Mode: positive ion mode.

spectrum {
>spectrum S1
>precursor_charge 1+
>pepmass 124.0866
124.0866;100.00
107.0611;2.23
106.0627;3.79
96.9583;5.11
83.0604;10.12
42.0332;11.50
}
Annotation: Composition C6H10N3+; not identified further. Likely class: Organonitrogen compounds. Retention time: 6.9 min.
Annotated peaks: 124.0866 C6H10N3+ precursor; 107.0611 C6H7N2+; 83.0604 C4H7N2+; 42.0332 C2H4N+

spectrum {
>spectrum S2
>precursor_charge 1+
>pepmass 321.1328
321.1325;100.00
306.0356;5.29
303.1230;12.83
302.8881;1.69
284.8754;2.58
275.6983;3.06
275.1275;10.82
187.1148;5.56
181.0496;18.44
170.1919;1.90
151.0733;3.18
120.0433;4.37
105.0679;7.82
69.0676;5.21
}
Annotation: Composition C17H21O6+; not identified further. Retention time: 6.9 min.
Annotated peaks: 321.1325 C17H21O6+ precursor; 303.1230 C17H19O5+; 275.1275 C16H19O4+; 181.0496 C9H9O4+

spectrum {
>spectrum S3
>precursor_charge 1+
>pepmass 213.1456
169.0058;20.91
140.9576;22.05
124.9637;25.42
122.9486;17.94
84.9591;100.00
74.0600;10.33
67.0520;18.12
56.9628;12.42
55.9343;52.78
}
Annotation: No confident match or formula. Retention time: 7.0 min.

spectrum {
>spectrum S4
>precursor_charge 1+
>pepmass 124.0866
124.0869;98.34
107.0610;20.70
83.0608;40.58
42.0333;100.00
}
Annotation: Composition C6H10N3+; not identified further. Retention time: 7.1 min.
Annotated peaks: 124.0869 C6H10N3+ precursor; 107.0610 C6H7N2+; 83.0608 C4H7N2+; 42.0333 C2H4N+

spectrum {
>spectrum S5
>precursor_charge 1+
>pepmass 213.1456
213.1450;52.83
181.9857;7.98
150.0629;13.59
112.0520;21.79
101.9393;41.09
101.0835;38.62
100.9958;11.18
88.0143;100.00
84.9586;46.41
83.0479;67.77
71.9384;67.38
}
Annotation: Unassigned. Retention time: 7.2 min.

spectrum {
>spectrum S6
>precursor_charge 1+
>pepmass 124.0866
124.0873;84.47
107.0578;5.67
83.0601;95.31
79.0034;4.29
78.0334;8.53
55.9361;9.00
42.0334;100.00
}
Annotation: Composition C6H10N3+; not identified further. Retention time: 7.3 min.
Annotated peaks: 124.0873 C6H10N3+ precursor; 83.0601 C4H7N2+; 78.0334 C5H4N+; 42.0334 C2H4N+

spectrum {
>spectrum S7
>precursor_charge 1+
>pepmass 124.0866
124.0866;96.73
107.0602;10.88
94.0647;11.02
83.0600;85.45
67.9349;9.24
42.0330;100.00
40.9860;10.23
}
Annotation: Composition C6H10N3+; not identified further. Retention time: 7.4 min.
Annotated peaks: 124.0866 C6H10N3+ precursor; 107.0602 C6H7N2+; 83.0600 C4H7N2+; 42.0330 C2H4N+

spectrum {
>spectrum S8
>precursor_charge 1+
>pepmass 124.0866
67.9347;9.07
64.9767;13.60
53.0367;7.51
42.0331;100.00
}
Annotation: Likely formula C6H9N3 ([M+H]+, ion C6H10N3+). Retention time: 7.4 min.
Possible structures for C6H9N3 [M+H]+ (probability): 2,4,6-trimethyl-1,3,5-triazine, Cc1nc(C)nc(C)n1 (0.17); 2-amino-4,6-dimethylpyrimidine, Cc1cc(C)nc(N)n1 (0.05); Cyanomethine, Cc1cc(N)nc(C)n1 (0.04); something else (0.74)
Annotated peaks: 42.0331 C2H4N+

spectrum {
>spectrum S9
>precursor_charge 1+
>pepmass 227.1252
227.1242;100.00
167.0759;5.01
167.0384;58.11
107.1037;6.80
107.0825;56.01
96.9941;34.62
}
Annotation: No confident match or formula. Retention time: 7.5 min.

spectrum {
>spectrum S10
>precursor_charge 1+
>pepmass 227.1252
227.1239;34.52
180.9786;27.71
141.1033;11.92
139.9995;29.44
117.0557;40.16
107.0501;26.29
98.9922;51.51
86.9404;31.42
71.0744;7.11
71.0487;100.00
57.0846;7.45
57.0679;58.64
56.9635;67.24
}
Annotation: Unassigned. Retention time: 7.5 min.

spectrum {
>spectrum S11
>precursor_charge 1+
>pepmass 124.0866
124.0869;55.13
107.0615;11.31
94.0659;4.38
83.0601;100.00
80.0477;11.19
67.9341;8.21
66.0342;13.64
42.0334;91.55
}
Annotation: Composition C6H10N3+; not identified further. Retention time: 7.6 min.
Annotated peaks: 124.0869 C6H10N3+ precursor; 83.0601 C4H7N2+; 66.0342 C4H4N+; 42.0334 C2H4N+

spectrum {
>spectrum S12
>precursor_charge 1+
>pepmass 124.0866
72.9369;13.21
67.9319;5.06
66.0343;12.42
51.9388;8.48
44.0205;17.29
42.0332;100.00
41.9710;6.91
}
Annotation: Likely formula C6H9N3 ([M+H]+, ion C6H10N3+). Retention time: 7.6 min.
Possible structures for C6H9N3 [M+H]+ (probability): 2-amino-4,6-dimethylpyrimidine, Cc1cc(C)nc(N)n1 (0.41); 2,5-dimethylpyrimidin-4-amine, Cc1ncc(C)c(N)n1 (0.11); something else (0.48)
Annotated peaks: 66.0343 C4H4N+; 42.0332 C2H4N+

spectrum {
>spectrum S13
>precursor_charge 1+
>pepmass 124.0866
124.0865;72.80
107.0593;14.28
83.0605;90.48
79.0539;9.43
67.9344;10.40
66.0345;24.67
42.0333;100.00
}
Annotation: Composition C6H10N3+; not identified further. Retention time: 7.6 min.
Annotated peaks: 124.0865 C6H10N3+ precursor; 107.0593 C6H7N2+; 83.0605 C4H7N2+; 66.0345 C4H4N+; 42.0333 C2H4N+

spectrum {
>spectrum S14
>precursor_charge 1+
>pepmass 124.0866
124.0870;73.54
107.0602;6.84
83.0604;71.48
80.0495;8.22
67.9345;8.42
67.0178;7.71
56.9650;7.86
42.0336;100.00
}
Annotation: Composition C6H10N3+; not identified further. Retention time: 7.6 min.
Annotated peaks: 124.0870 C6H10N3+ precursor; 107.0602 C6H7N2+; 83.0604 C4H7N2+; 80.0495 C5H6N+; 42.0336 C2H4N+

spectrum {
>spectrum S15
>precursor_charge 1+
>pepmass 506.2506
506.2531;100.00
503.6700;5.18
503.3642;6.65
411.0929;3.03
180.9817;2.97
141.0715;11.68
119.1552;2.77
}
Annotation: No confident match or formula. Retention time: 7.7 min.

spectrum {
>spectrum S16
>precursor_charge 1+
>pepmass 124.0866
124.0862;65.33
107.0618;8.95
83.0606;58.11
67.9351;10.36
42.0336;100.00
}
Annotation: Composition C6H10N3+; not identified further. Retention time: 7.7 min.
Annotated peaks: 124.0862 C6H10N3+ precursor; 83.0606 C4H7N2+; 42.0336 C2H4N+

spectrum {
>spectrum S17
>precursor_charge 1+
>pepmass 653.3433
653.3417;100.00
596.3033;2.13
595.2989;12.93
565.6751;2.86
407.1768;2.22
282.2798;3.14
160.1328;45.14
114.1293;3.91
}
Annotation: Unknown. Retention time: 7.7 min.

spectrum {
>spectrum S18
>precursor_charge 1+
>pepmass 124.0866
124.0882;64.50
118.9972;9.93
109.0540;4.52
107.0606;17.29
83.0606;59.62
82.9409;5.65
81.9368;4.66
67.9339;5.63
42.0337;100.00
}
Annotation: Unassigned. Retention time: 7.7 min.

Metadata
Organism or sample type: Aspergillus section Flavi
Mass spectrometer: Agilent Quadrupole Time-of-Flight LC/MS
Medium: Czapek yeast agar (CYA)
Time: 7 days
Material: agar culture plugs
Extract: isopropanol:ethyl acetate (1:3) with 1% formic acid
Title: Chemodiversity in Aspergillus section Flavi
